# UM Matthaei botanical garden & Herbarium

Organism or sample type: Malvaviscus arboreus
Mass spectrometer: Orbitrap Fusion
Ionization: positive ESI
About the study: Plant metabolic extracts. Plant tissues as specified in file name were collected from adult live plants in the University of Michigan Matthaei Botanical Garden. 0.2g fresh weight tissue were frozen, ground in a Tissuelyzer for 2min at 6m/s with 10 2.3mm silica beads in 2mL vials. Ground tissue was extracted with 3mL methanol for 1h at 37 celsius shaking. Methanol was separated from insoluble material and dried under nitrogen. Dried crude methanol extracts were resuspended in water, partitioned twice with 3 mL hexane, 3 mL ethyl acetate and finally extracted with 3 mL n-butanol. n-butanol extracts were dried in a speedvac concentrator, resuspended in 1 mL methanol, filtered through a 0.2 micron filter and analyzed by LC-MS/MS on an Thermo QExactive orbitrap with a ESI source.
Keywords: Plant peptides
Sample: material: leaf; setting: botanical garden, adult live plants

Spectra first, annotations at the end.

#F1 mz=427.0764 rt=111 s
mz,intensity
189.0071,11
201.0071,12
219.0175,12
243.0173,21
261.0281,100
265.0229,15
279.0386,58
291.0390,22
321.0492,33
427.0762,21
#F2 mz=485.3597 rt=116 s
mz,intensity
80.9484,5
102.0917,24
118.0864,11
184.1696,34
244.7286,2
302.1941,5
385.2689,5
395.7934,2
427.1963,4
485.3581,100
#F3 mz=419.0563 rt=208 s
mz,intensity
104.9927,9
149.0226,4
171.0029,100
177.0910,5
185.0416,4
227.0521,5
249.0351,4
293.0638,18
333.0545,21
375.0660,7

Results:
F1 (427.0764): Unassigned.
F2 (485.3597): Ion C26H49N2O6+, likely [M+H]+ of C26H48N2O6; structure open.
Chance of each structure for C26H48N2O6 [M+H]+: CC1(C)CC(OC(=O)CCC(=O)OC2CC(C)(C)N(CCO)C(C)(C)C2)CC(C)(C)N1CCO, p=49% | CCON1C(C)(C)CC(OC(=O)CCC(=O)OC2CC(C)(C)N(OCC)C(C)(C)C2)CC1(C)C, p=5% | none of these, p=46%
Annotated peaks: 485.3581: C26H49N2O6+ precursor | 385.2689: C20H37N2O5+ | 184.1696: C11H22NO+ | 118.0864: C5H12NO2+ | 102.0917: C5H12NO+
F3 (419.0563): Unknown.
